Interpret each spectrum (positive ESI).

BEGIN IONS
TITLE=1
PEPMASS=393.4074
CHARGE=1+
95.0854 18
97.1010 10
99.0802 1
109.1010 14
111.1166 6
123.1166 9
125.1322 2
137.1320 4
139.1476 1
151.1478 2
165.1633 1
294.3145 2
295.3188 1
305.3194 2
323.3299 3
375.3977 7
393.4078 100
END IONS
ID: Ion C27H53O+, likely [M+H]+ of C27H52O; structure open. Estimated probability 0.86. tR 65.4 min.
Peak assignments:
  m/z 95.0854 C7H11+
  m/z 97.1010 C7H13+
  m/z 109.1010 C8H13+
  m/z 111.1166 C8H15+
  m/z 123.1166 C9H15+
  m/z 125.1322 C9H17+
  m/z 137.1320 C10H17+
  m/z 151.1478 C11H19+
  m/z 165.1633 C12H21+
  m/z 305.3194 C22H41+ (C5H12O lost)
  m/z 323.3299 C22H43O+ (C5H10 lost)
  m/z 375.3977 C27H51+ (H2O lost)
  m/z 393.4078 C27H53O+ precursor
Chance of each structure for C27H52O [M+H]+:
  heptacos-18-en-2-one, CCCCCCCCC=CCCCCCCCCCCCCCCCC(C)=O, p=0.09
  CCCCCCCCC=CCCCCCCCCCCCC(=O)CCCCC (in silico), p=0.04
  heptacos-18-en-10-one, CCCCCCCCC=CCCCCCCCC(=O)CCCCCCCCC, p=0.03
  CCCCCCCCC=CCCCCCCCCCCCCCC(=O)CCC (in silico), p=0.03
  not listed, p=0.81

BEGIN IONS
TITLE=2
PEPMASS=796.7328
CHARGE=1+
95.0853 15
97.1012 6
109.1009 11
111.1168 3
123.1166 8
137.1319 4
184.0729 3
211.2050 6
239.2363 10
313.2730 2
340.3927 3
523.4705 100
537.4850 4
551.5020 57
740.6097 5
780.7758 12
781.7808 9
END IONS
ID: triacylglycerol; TG 46:0; C49H94O6; [M+NH4]+. tR 70.6 min.
Peak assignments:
  m/z 95.0853 C7H11+
  m/z 97.1012 C7H13+
  m/z 109.1009 C8H13+
  m/z 123.1166 C9H15+
  m/z 211.2050 C14H27O+
  m/z 239.2363 C16H31O+
  m/z 523.4705 C33H63O4+
  m/z 551.5020 C35H67O4+

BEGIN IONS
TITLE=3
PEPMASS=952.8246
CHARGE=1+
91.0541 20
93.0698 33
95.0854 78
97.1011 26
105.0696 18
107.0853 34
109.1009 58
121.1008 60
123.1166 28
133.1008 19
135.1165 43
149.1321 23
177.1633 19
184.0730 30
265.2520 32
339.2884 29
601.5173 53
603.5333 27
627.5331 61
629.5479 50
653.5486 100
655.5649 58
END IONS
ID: triacylglycerol; TG 58:6; C61H106O6; [M+NH4]+. tR 71.2 min.
Peak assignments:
  m/z 91.0541 C7H7+
  m/z 93.0698 C7H9+
  m/z 95.0854 C7H11+
  m/z 97.1011 C7H13+
  m/z 105.0696 C8H9+
  m/z 107.0853 C8H11+
  m/z 109.1009 C8H13+
  m/z 121.1008 C9H13+
  m/z 123.1166 C9H15+
  m/z 133.1008 C10H13+
  m/z 135.1165 C10H15+
  m/z 149.1321 C11H17+
  m/z 177.1633 C13H21+
  m/z 265.2520 C18H33O+
  m/z 339.2884 C21H39O3+
  m/z 601.5173 C39H69O4+
  m/z 603.5333 C39H71O4+
  m/z 627.5331 C41H71O4+
  m/z 629.5479 C41H73O4+
  m/z 653.5486 C43H73O4+
  m/z 655.5649 C43H75O4+

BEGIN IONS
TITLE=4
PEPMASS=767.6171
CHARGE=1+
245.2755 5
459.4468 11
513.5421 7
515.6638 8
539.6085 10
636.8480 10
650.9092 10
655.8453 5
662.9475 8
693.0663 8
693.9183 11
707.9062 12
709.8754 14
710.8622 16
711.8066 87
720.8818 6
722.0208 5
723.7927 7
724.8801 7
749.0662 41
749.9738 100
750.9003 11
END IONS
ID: Unknown. tR 66.8 min.

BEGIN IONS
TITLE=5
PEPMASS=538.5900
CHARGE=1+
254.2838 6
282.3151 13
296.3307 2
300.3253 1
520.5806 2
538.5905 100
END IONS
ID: Composition C36H76NO+; not identified further. Estimated probability 0.98. tR 68.6 min.
Peak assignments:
  m/z 254.2838 C17H36N+
  m/z 282.3151 C19H40N+
  m/z 296.3307 C20H42N+
  m/z 300.3253 C19H42NO+
  m/z 520.5806 C36H74N+ (H2O lost)
  m/z 538.5905 C36H76NO+ precursor
Chance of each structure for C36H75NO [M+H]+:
  18-(octadecylamino)octadecan-7-ol, CCCCCCCCCCCCCCCCCCNCCCCCCCCCCCC(O)CCCCCC, p=0.26
  N,N-dioctadecylhydroxylamine, CCCCCCCCCCCCCCCCCCN(O)CCCCCCCCCCCCCCCCCC, p=0.09
  1-(octadecylamino)octadecan-2-ol, CCCCCCCCCCCCCCCCCCNCC(O)CCCCCCCCCCCCCCCC, p=0.06
  not listed, p=0.59

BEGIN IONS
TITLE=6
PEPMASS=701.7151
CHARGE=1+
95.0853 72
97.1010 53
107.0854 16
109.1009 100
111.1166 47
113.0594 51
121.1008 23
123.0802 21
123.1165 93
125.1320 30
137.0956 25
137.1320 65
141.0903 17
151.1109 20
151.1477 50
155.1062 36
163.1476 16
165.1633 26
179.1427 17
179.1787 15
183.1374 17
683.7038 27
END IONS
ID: The ion is best explained as C48H93O2+. tR 69.2 min.
Peak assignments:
  m/z 95.0853 C7H11+
  m/z 97.1010 C7H13+
  m/z 107.0854 C8H11+
  m/z 109.1009 C8H13+
  m/z 111.1166 C8H15+
  m/z 113.0594 C6H9O2+
  m/z 121.1008 C9H13+
  m/z 123.0802 C8H11O+
  m/z 123.1165 C9H15+
  m/z 125.1320 C9H17+
  m/z 137.0956 C9H13O+
  m/z 137.1320 C10H17+
  m/z 141.0903 C8H13O2+
  m/z 151.1109 C10H15O+
  m/z 151.1477 C11H19+
  m/z 155.1062 C9H15O2+
  m/z 163.1476 C12H19+
  m/z 165.1633 C12H21+
  m/z 179.1427 C12H19O+
  m/z 179.1787 C13H23+
  m/z 183.1374 C11H19O2+
  m/z 683.7038 C48H91O+ (H2O lost)

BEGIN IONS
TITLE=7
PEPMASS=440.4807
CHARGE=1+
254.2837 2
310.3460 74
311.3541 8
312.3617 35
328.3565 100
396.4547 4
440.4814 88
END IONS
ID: Composition C29H62NO+; not identified further. Estimated probability 1.00. tR 68.8 min.
Peak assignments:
  m/z 310.3460 C21H44N+
  m/z 312.3617 C21H46N+
  m/z 328.3565 C21H46NO+
  m/z 396.4547 C27H58N+ (C2H4O lost)
  m/z 440.4814 C29H62NO+ precursor

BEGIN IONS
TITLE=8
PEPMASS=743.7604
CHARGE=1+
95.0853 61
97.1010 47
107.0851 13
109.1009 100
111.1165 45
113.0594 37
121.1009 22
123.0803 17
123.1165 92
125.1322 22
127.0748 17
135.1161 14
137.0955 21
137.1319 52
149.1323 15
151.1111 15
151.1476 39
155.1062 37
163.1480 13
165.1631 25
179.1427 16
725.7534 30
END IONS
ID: Formula only (level 4): C51H98O2, [M+H]+. tR 70.4 min.
Peak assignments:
  m/z 95.0853 C7H11+
  m/z 97.1010 C7H13+
  m/z 107.0851 C8H11+
  m/z 109.1009 C8H13+
  m/z 111.1165 C8H15+
  m/z 113.0594 C6H9O2+
  m/z 121.1009 C9H13+
  m/z 123.0803 C8H11O+
  m/z 123.1165 C9H15+
  m/z 125.1322 C9H17+
  m/z 127.0748 C7H11O2+
  m/z 135.1161 C10H15+
  m/z 137.0955 C9H13O+
  m/z 137.1319 C10H17+
  m/z 149.1323 C11H17+
  m/z 151.1111 C10H15O+
  m/z 151.1476 C11H19+
  m/z 155.1062 C9H15O2+
  m/z 163.1480 C12H19+
  m/z 165.1631 C12H21+
  m/z 179.1427 C12H19O+
  m/z 725.7534 C51H97O+ (H2O lost)

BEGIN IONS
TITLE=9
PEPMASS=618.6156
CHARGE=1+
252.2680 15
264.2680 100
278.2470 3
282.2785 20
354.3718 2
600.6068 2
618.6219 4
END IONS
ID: Cer 18:1;O2/23:0, C41H81NO3, [M+H-H2O]+; ceramide by its class-specific fragments. Double-bond positions are not determined. tR 65.2 min.
Peak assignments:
  m/z 252.2680 C17H34N+
  m/z 264.2680 C18H34N+
  m/z 282.2785 C18H36NO+
  m/z 618.6219 C41H80NO2+ precursor

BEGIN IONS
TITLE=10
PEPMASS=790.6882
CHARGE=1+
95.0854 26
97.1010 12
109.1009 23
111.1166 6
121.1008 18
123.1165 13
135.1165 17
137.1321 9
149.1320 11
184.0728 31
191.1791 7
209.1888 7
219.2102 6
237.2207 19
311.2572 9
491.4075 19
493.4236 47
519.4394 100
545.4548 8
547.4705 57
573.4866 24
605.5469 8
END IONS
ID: Lipid: TG 46:3 (C49H88O6, [M+NH4]+). tR 68.1 min.
Peak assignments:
  m/z 95.0854 C7H11+
  m/z 97.1010 C7H13+
  m/z 109.1009 C8H13+
  m/z 111.1166 C8H15+
  m/z 121.1008 C9H13+
  m/z 123.1165 C9H15+
  m/z 135.1165 C10H15+
  m/z 137.1321 C10H17+
  m/z 149.1320 C11H17+
  m/z 191.1791 C14H23+
  m/z 209.1888 C14H25O+
  m/z 219.2102 C16H27+
  m/z 237.2207 C16H29O+
  m/z 311.2572 C19H35O3+
  m/z 491.4075 C31H55O4+
  m/z 493.4236 C31H57O4+
  m/z 519.4394 C33H59O4+
  m/z 545.4548 C35H61O4+
  m/z 547.4705 C35H63O4+
  m/z 573.4866 C37H65O4+
  m/z 605.5469 C39H73O4+

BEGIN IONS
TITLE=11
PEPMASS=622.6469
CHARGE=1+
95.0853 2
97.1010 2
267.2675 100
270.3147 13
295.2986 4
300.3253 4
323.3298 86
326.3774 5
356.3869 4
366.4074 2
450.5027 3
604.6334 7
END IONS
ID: Tentative composition C41H84NO2+. Estimated probability 0.86. tR 67.5 min.
Peak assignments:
  m/z 267.2675 C18H35O+
  m/z 270.3147 C18H40N+
  m/z 295.2986 C20H39O+
  m/z 300.3253 C19H42NO+
  m/z 323.3298 C22H43O+
  m/z 326.3774 C22H48N+
  m/z 356.3869 C23H50NO+
  m/z 604.6334 C41H82NO+ (H2O lost)

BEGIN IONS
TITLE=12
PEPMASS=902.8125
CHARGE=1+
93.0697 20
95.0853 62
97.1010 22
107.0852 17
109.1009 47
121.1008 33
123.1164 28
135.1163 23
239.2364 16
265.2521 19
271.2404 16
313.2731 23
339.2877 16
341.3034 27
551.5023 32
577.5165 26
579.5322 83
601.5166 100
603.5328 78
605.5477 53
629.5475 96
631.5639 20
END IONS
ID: [M+NH4]+ of TG 54:3, C57H104O6 (rule-based lipid annotation). tR 71.9 min.
Peak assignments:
  m/z 93.0697 C7H9+
  m/z 95.0853 C7H11+
  m/z 97.1010 C7H13+
  m/z 107.0852 C8H11+
  m/z 109.1009 C8H13+
  m/z 121.1008 C9H13+
  m/z 123.1164 C9H15+
  m/z 135.1163 C10H15+
  m/z 239.2364 C16H31O+
  m/z 265.2521 C18H33O+
  m/z 271.2404 C20H31+
  m/z 313.2731 C19H37O3+
  m/z 339.2877 C21H39O3+
  m/z 341.3034 C21H41O3+
  m/z 551.5023 C35H67O4+
  m/z 577.5165 C37H69O4+
  m/z 579.5322 C37H71O4+
  m/z 601.5166 C39H69O4+
  m/z 603.5328 C39H71O4+
  m/z 605.5477 C39H73O4+
  m/z 629.5475 C41H73O4+
  m/z 631.5639 C41H75O4+

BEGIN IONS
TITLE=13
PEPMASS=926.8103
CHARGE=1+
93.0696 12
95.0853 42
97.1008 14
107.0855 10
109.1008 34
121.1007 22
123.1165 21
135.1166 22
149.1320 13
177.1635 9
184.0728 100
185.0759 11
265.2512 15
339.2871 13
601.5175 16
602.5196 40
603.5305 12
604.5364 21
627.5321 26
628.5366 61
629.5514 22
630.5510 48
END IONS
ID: Level 3: TG 56:5 | C59H104O6 | [M+NH4]+. tR 71.0 min.
Peak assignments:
  m/z 93.0696 C7H9+
  m/z 95.0853 C7H11+
  m/z 97.1008 C7H13+
  m/z 107.0855 C8H11+
  m/z 109.1008 C8H13+
  m/z 121.1007 C9H13+
  m/z 123.1165 C9H15+
  m/z 135.1166 C10H15+
  m/z 149.1320 C11H17+
  m/z 177.1635 C13H21+
  m/z 265.2512 C18H33O+
  m/z 339.2871 C21H39O3+
  m/z 601.5175 C39H69O4+
  m/z 603.5305 C39H71O4+
  m/z 627.5321 C41H71O4+
  m/z 628.5366 C41H72O4+•
  m/z 629.5514 C41H73O4+

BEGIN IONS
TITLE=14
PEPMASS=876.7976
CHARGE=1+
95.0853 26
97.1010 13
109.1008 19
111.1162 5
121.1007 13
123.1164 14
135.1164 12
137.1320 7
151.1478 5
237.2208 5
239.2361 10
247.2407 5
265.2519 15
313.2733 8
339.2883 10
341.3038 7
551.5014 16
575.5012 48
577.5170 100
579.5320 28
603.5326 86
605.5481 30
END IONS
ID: triacylglycerol; TG 52:2; C55H102O6; [M+NH4]+. Only the total of carbons and double bonds is known. tR 71.7 min.
Peak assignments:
  m/z 95.0853 C7H11+
  m/z 97.1010 C7H13+
  m/z 109.1008 C8H13+
  m/z 111.1162 C8H15+
  m/z 121.1007 C9H13+
  m/z 123.1164 C9H15+
  m/z 135.1164 C10H15+
  m/z 137.1320 C10H17+
  m/z 151.1478 C11H19+
  m/z 237.2208 C16H29O+
  m/z 239.2361 C16H31O+
  m/z 247.2407 C18H31+
  m/z 265.2519 C18H33O+
  m/z 313.2733 C19H37O3+
  m/z 339.2883 C21H39O3+
  m/z 341.3038 C21H41O3+
  m/z 551.5014 C35H67O4+
  m/z 575.5012 C37H67O4+
  m/z 577.5170 C37H69O4+
  m/z 579.5320 C37H71O4+
  m/z 603.5326 C39H71O4+
  m/z 605.5481 C39H73O4+

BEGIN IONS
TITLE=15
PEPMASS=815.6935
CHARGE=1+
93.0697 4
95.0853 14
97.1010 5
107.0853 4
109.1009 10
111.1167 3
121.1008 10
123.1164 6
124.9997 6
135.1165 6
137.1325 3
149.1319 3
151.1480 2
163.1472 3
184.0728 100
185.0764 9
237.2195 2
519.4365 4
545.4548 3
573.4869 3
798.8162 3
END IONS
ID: Fragments are those of a sphingomyelin. Mass fits SM 42:1;O2, C47H95N2O6P, as [M+H]+. tR 68.3 min.
Peak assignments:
  m/z 95.0853 C7H11+
  m/z 97.1010 C7H13+
  m/z 109.1009 C8H13+
  m/z 121.1008 C9H13+
  m/z 123.1164 C9H15+
  m/z 124.9997 C2H6O4P+
  m/z 135.1165 C10H15+
  m/z 184.0728 C5H15NO4P+

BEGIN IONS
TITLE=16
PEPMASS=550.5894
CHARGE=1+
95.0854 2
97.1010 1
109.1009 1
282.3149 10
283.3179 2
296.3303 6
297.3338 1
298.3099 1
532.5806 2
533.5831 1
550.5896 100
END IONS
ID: Composition C37H76NO+; not identified further. Estimated probability 0.93. tR 70.9 min.
Peak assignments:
  m/z 95.0854 C7H11+
  m/z 97.1010 C7H13+
  m/z 109.1009 C8H13+
  m/z 282.3149 C19H40N+
  m/z 296.3303 C20H42N+
  m/z 298.3099 C19H40NO+
  m/z 532.5806 C37H74N+ (H2O lost)
  m/z 550.5896 C37H76NO+ precursor

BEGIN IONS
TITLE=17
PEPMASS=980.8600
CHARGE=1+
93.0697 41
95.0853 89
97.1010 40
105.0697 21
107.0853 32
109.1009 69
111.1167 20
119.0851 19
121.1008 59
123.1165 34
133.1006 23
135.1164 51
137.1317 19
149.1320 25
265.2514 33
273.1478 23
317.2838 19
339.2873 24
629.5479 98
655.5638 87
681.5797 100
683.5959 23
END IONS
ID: triacylglycerol; TG 60:6; C63H110O6; [M+NH4]+. tR 71.9 min.
Peak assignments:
  m/z 93.0697 C7H9+
  m/z 95.0853 C7H11+
  m/z 97.1010 C7H13+
  m/z 105.0697 C8H9+
  m/z 107.0853 C8H11+
  m/z 109.1009 C8H13+
  m/z 111.1167 C8H15+
  m/z 119.0851 C9H11+
  m/z 121.1008 C9H13+
  m/z 123.1165 C9H15+
  m/z 133.1006 C10H13+
  m/z 135.1164 C10H15+
  m/z 137.1317 C10H17+
  m/z 149.1320 C11H17+
  m/z 265.2514 C18H33O+
  m/z 273.1478 C17H21O3+
  m/z 317.2838 C22H37O+
  m/z 339.2873 C21H39O3+
  m/z 629.5479 C41H73O4+
  m/z 655.5638 C43H75O4+
  m/z 681.5797 C45H77O4+
  m/z 683.5959 C45H79O4+

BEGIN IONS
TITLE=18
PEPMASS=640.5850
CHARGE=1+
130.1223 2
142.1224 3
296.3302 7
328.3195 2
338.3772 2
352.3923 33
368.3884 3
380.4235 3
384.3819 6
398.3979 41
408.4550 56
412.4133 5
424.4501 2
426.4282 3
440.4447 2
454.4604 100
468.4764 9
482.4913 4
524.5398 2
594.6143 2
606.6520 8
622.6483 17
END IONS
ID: Composition C39H78NO5+; not identified further. Estimated probability 0.99. tR 64.2 min.
Peak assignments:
  m/z 296.3302 C20H42N+
  m/z 352.3923 C24H50N+
  m/z 384.3819 C24H50NO2+
  m/z 398.3979 C25H52NO2+
  m/z 408.4550 C28H58N+
  m/z 412.4133 C26H54NO2+
  m/z 454.4604 C29H60NO2+
  m/z 468.4764 C30H62NO2+

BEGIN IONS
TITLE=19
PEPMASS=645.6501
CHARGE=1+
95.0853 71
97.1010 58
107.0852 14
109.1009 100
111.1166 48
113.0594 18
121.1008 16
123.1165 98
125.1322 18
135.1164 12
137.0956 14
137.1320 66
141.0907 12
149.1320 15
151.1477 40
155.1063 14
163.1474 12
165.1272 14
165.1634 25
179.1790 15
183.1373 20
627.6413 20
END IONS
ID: Tentative composition C44H85O2+. Estimated probability 0.64. tR 67.6 min.
Peak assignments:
  m/z 95.0853 C7H11+
  m/z 97.1010 C7H13+
  m/z 107.0852 C8H11+
  m/z 109.1009 C8H13+
  m/z 111.1166 C8H15+
  m/z 113.0594 C6H9O2+
  m/z 121.1008 C9H13+
  m/z 123.1165 C9H15+
  m/z 125.1322 C9H17+
  m/z 135.1164 C10H15+
  m/z 137.0956 C9H13O+
  m/z 137.1320 C10H17+
  m/z 141.0907 C8H13O2+
  m/z 149.1320 C11H17+
  m/z 151.1477 C11H19+
  m/z 155.1063 C9H15O2+
  m/z 163.1474 C12H19+
  m/z 165.1272 C11H17O+
  m/z 165.1634 C12H21+
  m/z 179.1790 C13H23+
  m/z 183.1373 C11H19O2+
  m/z 627.6413 C44H83O+ (H2O lost)

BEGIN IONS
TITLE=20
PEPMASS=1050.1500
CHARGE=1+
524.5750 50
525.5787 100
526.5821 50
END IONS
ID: No annotation. tR 65.6 min.

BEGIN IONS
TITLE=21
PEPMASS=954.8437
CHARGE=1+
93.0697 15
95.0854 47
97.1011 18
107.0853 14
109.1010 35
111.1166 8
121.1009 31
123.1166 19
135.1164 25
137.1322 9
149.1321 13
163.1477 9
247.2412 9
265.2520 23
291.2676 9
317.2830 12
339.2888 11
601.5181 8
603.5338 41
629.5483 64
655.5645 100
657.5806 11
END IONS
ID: Level 3: TG 58:5 | C61H108O6 | [M+NH4]+. tR 71.7 min.
Peak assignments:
  m/z 93.0697 C7H9+
  m/z 95.0854 C7H11+
  m/z 97.1011 C7H13+
  m/z 107.0853 C8H11+
  m/z 109.1010 C8H13+
  m/z 111.1166 C8H15+
  m/z 121.1009 C9H13+
  m/z 123.1166 C9H15+
  m/z 135.1164 C10H15+
  m/z 137.1322 C10H17+
  m/z 149.1321 C11H17+
  m/z 163.1477 C12H19+
  m/z 247.2412 C18H31+
  m/z 265.2520 C18H33O+
  m/z 291.2676 C20H35O+
  m/z 317.2830 C22H37O+
  m/z 339.2888 C21H39O3+
  m/z 601.5181 C39H69O4+
  m/z 603.5338 C39H71O4+
  m/z 629.5483 C41H73O4+
  m/z 655.5645 C43H75O4+
  m/z 657.5806 C43H77O4+

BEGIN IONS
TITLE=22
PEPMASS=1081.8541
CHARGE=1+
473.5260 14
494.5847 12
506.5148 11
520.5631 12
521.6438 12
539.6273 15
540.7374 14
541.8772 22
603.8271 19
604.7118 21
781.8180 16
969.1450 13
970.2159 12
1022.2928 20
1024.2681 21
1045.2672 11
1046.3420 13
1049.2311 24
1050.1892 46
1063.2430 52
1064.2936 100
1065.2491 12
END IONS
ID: Unknown. tR 67.2 min.

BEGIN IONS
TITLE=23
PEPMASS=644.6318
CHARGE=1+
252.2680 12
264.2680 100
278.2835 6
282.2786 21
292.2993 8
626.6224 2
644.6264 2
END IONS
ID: Cer 18:1;O2/25:1, C43H83NO3, [M+H-H2O]+; ceramide by its class-specific fragments. tR 65.1 min.
Peak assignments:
  m/z 252.2680 C17H34N+
  m/z 264.2680 C18H34N+
  m/z 278.2835 C19H36N+
  m/z 282.2786 C18H36NO+
  m/z 292.2993 C20H38N+
  m/z 644.6264 C43H82NO2+ precursor

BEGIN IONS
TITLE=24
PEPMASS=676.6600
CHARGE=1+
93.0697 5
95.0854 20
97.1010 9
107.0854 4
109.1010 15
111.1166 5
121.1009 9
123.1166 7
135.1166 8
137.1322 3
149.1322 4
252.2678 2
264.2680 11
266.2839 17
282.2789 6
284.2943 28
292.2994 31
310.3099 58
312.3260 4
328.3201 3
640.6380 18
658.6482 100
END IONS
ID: Ion C44H86NO3+, likely [M+H]+ of C44H85NO3; structure open. Likely class: Sphingolipids. Estimated probability 0.98. tR 65.3 min.
Peak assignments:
  m/z 93.0697 C7H9+
  m/z 95.0854 C7H11+
  m/z 97.1010 C7H13+
  m/z 107.0854 C8H11+
  m/z 109.1010 C8H13+
  m/z 111.1166 C8H15+
  m/z 121.1009 C9H13+
  m/z 123.1166 C9H15+
  m/z 135.1166 C10H15+
  m/z 149.1322 C11H17+
  m/z 264.2680 C18H34N+
  m/z 266.2839 C18H36N+
  m/z 282.2789 C18H36NO+
  m/z 284.2943 C18H38NO+
  m/z 292.2994 C20H38N+
  m/z 310.3099 C20H40NO+
  m/z 312.3260 C20H42NO+
  m/z 640.6380 C44H82NO+ (2 H2O lost)
  m/z 658.6482 C44H84NO2+ (H2O lost)

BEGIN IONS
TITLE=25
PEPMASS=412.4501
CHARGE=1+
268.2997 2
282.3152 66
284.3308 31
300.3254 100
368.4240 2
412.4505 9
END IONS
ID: Ion C27H58NO+, likely [M]+ of C27H58NO; structure open. Likely class: Organonitrogen compounds. Estimated probability 0.92. tR 67.0 min.
Peak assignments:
  m/z 282.3152 C19H40N+
  m/z 284.3308 C19H42N+
  m/z 300.3254 C19H42NO+
  m/z 412.4505 C27H58NO+ precursor

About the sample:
Sample origin: Homo sapiens
Instrument: LTQ Orbitrap Velos
Time: 24 h
Treatment: icMERS-CoV infection
Material: primary human airway epithelial cells
Method: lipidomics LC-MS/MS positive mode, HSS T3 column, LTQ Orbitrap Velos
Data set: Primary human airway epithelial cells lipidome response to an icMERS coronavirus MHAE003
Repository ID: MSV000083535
